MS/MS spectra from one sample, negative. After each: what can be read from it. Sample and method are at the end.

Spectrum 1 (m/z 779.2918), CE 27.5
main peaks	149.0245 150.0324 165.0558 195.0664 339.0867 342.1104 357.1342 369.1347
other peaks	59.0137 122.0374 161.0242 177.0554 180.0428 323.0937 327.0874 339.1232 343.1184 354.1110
Likely formula C41H48O15 ([M-H]-, ion C41H47O15-). Confidence 0.96.
Ranked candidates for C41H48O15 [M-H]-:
COc1cc(C(O)C(CO)Oc2ccc(C(O)C(CO)Oc3c(OC)cc(C4Oc5c(OC)cc(C=CCO)cc5C4CO)cc3OC)cc2OC)ccc1O (in silico), p=17%
COc1cc(C(O)C(CO)Oc2c(OC)cc(C(O)C(CO)Oc3ccc(C4Oc5c(OC)cc(C=CCO)cc5C4CO)cc3OC)cc2OC)ccc1O (in silico), p=3%
not listed, p=80%
Assigned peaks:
59.0137: C2H3O2-
122.0374: C7H6O2-•
149.0245: C8H5O3-
150.0324: C8H6O3-•
161.0242: C9H5O3-
165.0558: C9H9O3-
177.0554: C10H9O3-
195.0664: C10H11O4-
323.0937: C19H15O5-
327.0874: C18H15O6-
339.0867: C19H15O6-
339.1232: C20H19O5-
342.1104: C19H18O6-•
343.1184: C19H19O6-
354.1110: C20H18O6-•
357.1342: C20H21O6-
369.1347: C21H21O6-

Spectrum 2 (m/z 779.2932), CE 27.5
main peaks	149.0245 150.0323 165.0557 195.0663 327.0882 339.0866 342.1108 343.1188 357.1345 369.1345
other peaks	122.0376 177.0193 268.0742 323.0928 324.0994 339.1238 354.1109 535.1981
Likely formula C41H48O15 ([M-H]-, ion C41H47O15-). Confidence 0.98.
Ranked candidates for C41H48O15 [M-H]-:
COc1cc(C(O)C(CO)Oc2ccc(C(O)C(CO)Oc3c(OC)cc(C4Oc5c(OC)cc(C=CCO)cc5C4CO)cc3OC)cc2OC)ccc1O (in silico), p=17%
COc1cc(C(O)C(CO)Oc2c(OC)cc(C(O)C(CO)Oc3ccc(C4Oc5c(OC)cc(C=CCO)cc5C4CO)cc3OC)cc2OC)ccc1O (in silico), p=3%
not listed, p=80%
Assigned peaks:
122.0376: C7H6O2-•
149.0245: C8H5O3-
150.0323: C8H6O3-•
165.0557: C9H9O3-
177.0193: C9H5O4-
195.0663: C10H11O4-
268.0742: C16H12O4-•
323.0928: C19H15O5-
324.0994: C19H16O5-•
327.0882: C18H15O6-
339.0866: C19H15O6-
339.1238: C20H19O5-
342.1108: C19H18O6-•
343.1188: C19H19O6-
354.1109: C20H18O6-•
357.1345: C20H21O6-
369.1345: C21H21O6-
535.1981: C30H31O9-

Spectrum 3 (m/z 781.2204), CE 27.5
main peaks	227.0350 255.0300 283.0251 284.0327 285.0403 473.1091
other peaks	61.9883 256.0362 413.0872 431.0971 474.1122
Composition C35H41O20-; not identified further. Likely class: Flavonoids. Confidence 1.00.
Assigned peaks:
227.0350: C13H7O4-
284.0327: C15H8O6-•
285.0403: C15H9O6-
413.0872: C21H17O9-
431.0971: C21H19O10-
473.1091: C23H21O11-

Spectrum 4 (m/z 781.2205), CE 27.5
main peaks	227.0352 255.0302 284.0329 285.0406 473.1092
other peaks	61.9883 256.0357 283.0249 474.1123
Composition C35H41O20-; not identified further. Likely class: Flavonoids. Confidence 1.00.
Assigned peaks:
227.0352: C13H7O4-
284.0329: C15H8O6-•
285.0406: C15H9O6-
473.1092: C23H21O11-

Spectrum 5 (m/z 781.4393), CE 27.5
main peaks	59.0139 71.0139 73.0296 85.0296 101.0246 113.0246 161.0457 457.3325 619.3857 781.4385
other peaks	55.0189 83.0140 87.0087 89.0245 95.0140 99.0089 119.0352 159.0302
Composition C41H65O14-; not identified further. Confidence 1.00.
Assigned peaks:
55.0189: C3H3O-
59.0139: C2H3O2-
71.0139: C3H3O2-
73.0296: C3H5O2-
83.0140: C4H3O2-
85.0296: C4H5O2-
87.0087: C3H3O3-
89.0245: C3H5O3-
95.0140: C5H3O2-
99.0089: C4H3O3-
101.0246: C4H5O3-
113.0246: C5H5O3-
119.0352: C4H7O4-
159.0302: C6H7O5-
161.0457: C6H9O5-
457.3325: C29H45O4-
619.3857: C35H55O9- (C6H10O5 lost)
781.4385: C41H65O14- precursor

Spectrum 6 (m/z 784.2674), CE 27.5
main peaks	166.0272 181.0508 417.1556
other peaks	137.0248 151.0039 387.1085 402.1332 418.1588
No confident match or formula.

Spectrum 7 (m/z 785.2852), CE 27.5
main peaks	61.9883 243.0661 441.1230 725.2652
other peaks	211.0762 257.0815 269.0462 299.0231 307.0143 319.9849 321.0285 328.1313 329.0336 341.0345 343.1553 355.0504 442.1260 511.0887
No confident match or formula.

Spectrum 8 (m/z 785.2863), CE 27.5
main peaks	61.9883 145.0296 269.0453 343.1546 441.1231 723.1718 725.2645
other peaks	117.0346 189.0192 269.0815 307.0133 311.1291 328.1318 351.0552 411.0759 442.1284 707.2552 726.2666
Not annotated.

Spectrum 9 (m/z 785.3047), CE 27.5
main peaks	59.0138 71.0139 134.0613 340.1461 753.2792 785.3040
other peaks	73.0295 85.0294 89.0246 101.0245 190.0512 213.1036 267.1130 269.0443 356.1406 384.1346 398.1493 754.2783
Likely formula C41H46N4O12 ([M-H]-, ion C41H45N4O12-). Confidence 0.91.
Ranked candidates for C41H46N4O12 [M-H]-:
C=CC1=C(C)C(=Cc2[nH]c(C3c4[nH]c(Cc5[nH]c(C=O)c(C)c5C=C)c(C)c4C(=O)C3C(=O)OC)c(CCC(=O)OC3OC(CO)C(O)C(O)C3O)c2C)NC1=O (in silico), p=10%
not listed, p=90%
Assigned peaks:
59.0138: C2H3O2-
71.0139: C3H3O2-
73.0295: C3H5O2-
85.0294: C4H5O2-
89.0246: C3H5O3-
101.0245: C4H5O3-
134.0613: C8H8NO-
190.0512: C10H8NO3-
213.1036: C13H13N2O-
267.1130: C16H15N2O2-
340.1461: C22H18N3O-
356.1406: C22H18N3O2-
384.1346: C23H18N3O3-
753.2792: C40H41N4O11- (CH4O lost)
785.3040: C41H45N4O12- precursor

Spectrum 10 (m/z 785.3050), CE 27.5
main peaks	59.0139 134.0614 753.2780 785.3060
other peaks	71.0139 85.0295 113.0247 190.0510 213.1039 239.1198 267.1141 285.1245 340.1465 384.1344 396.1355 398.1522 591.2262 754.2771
Likely formula C41H46N4O12 ([M-H]-, ion C41H45N4O12-). Confidence 0.92.
Ranked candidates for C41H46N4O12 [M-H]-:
C=CC1=C(C)C(=Cc2[nH]c(C3c4[nH]c(Cc5[nH]c(C=O)c(C)c5C=C)c(C)c4C(=O)C3C(=O)OC)c(CCC(=O)OC3OC(CO)C(O)C(O)C3O)c2C)NC1=O (in silico), p=10%
not listed, p=90%
Assigned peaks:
59.0139: C2H3O2-
71.0139: C3H3O2-
85.0295: C4H5O2-
113.0247: C5H5O3-
134.0614: C8H8NO-
190.0510: C10H8NO3-
213.1039: C13H13N2O-
239.1198: C15H15N2O-
267.1141: C16H15N2O2-
285.1245: C16H17N2O3-
340.1465: C22H18N3O-
384.1344: C23H18N3O3-
396.1355: C24H18N3O3-
398.1522: C24H20N3O3-
753.2780: C40H41N4O11- (CH4O lost)
785.3060: C41H45N4O12- precursor

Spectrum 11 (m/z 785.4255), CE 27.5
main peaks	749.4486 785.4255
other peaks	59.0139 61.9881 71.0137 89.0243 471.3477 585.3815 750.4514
alpha-Hederin, C41H66O12, [M+Cl]-, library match (level 2). SMILES CC1OC(OC2C(OC3CCC4(C)C(CCC5(C)C4CC=C4C6CC(C)(C)CCC6(C(=O)O)CCC45C)C3(C)CO)OCC(O)C2O)C(O)C(O)C1O Stereochemistry is not determined. Class: Lipids and lipid-like molecules / Prenol lipids.
Assigned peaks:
59.0139: C2H3O2-
89.0243: C3H5O3-
471.3477: C30H47O4-
749.4486: C41H65O12- (HCl lost)
785.4255: C41H66ClO12- precursor

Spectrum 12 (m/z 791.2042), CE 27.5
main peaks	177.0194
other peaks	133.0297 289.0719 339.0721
No annotation.

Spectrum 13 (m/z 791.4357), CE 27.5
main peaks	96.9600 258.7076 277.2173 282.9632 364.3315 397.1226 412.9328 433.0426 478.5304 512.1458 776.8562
No confident match or formula.

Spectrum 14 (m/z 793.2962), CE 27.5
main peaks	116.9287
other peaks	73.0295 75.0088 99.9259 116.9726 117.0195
Unknown.

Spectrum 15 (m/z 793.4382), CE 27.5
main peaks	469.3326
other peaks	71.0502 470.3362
Likely formula C42H66O14 ([M-H]-, ion C42H65O14-). Likely class: Prenol lipids. Confidence 0.99.
Assigned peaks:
71.0502: C4H7O-
469.3326: C30H45O4-

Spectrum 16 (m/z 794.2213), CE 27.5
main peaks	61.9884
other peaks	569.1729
Not annotated.

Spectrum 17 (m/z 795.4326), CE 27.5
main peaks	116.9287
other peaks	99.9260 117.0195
Unassigned.

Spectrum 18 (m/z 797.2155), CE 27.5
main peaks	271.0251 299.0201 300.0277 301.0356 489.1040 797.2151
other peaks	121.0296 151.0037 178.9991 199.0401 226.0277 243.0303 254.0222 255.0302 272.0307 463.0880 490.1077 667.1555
Likely formula C35H42O21 ([M-H]-, ion C35H41O21-). Likely class: Flavonoids. Confidence 0.98.
Assigned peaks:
121.0296: C7H5O2-
243.0303: C13H7O5-
300.0277: C15H8O7-•
301.0356: C15H9O7-
463.0880: C21H19O12-
489.1040: C23H21O12-
667.1555: C29H31O18- (C6H10O3 lost)
797.2151: C35H41O21- precursor

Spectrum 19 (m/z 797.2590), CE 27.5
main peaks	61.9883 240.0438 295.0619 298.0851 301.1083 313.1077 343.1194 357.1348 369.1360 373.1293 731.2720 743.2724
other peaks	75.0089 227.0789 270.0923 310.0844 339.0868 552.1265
Unknown.

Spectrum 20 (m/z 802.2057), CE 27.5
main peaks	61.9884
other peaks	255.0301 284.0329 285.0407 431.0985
No confident match or formula.

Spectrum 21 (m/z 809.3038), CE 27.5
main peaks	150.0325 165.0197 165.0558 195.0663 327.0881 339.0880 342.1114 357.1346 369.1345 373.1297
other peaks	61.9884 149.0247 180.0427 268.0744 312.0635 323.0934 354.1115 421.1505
Composition C42H49O16-; not identified further. Confidence 0.93.
Assigned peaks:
149.0247: C8H5O3-
150.0325: C8H6O3-•
165.0197: C8H5O4-
165.0558: C9H9O3-
180.0427: C9H8O4-•
195.0663: C10H11O4-
268.0744: C16H12O4-•
312.0635: C17H12O6-•
323.0934: C19H15O5-
327.0881: C18H15O6-
339.0880: C19H15O6-
342.1114: C19H18O6-•
354.1115: C20H18O6-•
357.1346: C20H21O6-
369.1345: C21H21O6-
373.1297: C20H21O7-
421.1505: C21H25O9-

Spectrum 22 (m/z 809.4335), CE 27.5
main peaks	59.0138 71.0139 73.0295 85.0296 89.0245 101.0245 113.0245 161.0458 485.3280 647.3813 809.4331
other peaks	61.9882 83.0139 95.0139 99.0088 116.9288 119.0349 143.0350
Composition C42H65O15-; not identified further. Likely class: Prenol lipids. Confidence 0.99.
Assigned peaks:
59.0138: C2H3O2-
71.0139: C3H3O2-
73.0295: C3H5O2-
83.0139: C4H3O2-
85.0296: C4H5O2-
89.0245: C3H5O3-
95.0139: C5H3O2-
99.0088: C4H3O3-
101.0245: C4H5O3-
113.0245: C5H5O3-
119.0349: C4H7O4-
143.0350: C6H7O4-
161.0458: C6H9O5-
485.3280: C30H45O5-
647.3813: C36H55O10- (C6H10O5 lost)
809.4331: C42H65O15- precursor

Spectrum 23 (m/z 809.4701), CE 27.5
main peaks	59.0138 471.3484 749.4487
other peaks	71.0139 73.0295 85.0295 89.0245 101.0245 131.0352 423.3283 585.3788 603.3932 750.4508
Composition C43H69O14-; not identified further. Likely class: Prenol lipids. Confidence 1.00.
Assigned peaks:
59.0138: C2H3O2-
71.0139: C3H3O2-
85.0295: C4H5O2-
89.0245: C3H5O3-
101.0245: C4H5O3-
423.3283: C29H43O2-
471.3484: C30H47O4-
585.3788: C35H53O7-
603.3932: C35H55O8-
749.4487: C41H65O12- (C2H4O2 lost)

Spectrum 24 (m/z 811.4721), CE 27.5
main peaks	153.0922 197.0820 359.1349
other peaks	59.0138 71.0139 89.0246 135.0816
No annotation.

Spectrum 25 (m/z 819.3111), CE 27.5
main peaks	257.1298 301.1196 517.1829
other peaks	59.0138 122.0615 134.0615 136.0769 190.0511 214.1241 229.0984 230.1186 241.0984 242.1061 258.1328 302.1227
Composition C41H47N4O14-; not identified further. Likely class: Tetrapyrroles and derivatives. Confidence 0.93.
Assigned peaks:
59.0138: C2H3O2-
122.0615: C7H8NO-
136.0769: C8H10NO-
190.0511: C10H8NO3-
214.1241: C14H16NO-
230.1186: C14H16NO2-
241.0984: C14H13N2O2-
242.1061: C14H14N2O2-•
257.1298: C15H17N2O2-
301.1196: C16H17N2O4-
517.1829: C25H29N2O10-

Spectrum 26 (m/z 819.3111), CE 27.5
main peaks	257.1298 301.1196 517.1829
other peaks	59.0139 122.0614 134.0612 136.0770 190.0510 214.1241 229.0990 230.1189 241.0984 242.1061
Composition C41H47N4O14-; not identified further. Likely class: Tetrapyrroles and derivatives. Confidence 0.93.
Assigned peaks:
59.0139: C2H3O2-
122.0614: C7H8NO-
136.0770: C8H10NO-
190.0510: C10H8NO3-
214.1241: C14H16NO-
229.0990: C13H13N2O2-
241.0984: C14H13N2O2-
242.1061: C14H14N2O2-•
257.1298: C15H17N2O2-
301.1196: C16H17N2O4-
517.1829: C25H29N2O10-

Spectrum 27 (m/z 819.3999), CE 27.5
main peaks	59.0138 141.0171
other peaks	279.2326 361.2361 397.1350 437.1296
Unassigned.

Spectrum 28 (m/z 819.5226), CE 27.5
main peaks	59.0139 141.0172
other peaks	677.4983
Not annotated.

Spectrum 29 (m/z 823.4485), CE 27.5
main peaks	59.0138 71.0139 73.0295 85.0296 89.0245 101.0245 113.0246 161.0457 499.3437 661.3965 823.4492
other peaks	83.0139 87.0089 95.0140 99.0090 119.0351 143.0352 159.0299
Composition C43H67O15-; not identified further. Confidence 0.98.
Assigned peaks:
59.0138: C2H3O2-
71.0139: C3H3O2-
73.0295: C3H5O2-
83.0139: C4H3O2-
85.0296: C4H5O2-
87.0089: C3H3O3-
89.0245: C3H5O3-
95.0140: C5H3O2-
99.0090: C4H3O3-
101.0245: C4H5O3-
113.0246: C5H5O3-
119.0351: C4H7O4-
143.0352: C6H7O4-
159.0299: C6H7O5-
161.0457: C6H9O5-
499.3437: C31H47O5-
661.3965: C37H57O10- (C6H10O5 lost)
823.4492: C43H67O15- precursor

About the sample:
Source given for the study: Clematis chinensis
Acquired on: Q Exactive
Project: Reference metabolome of Clematis chinensis, several tissues, redundant spectra removed
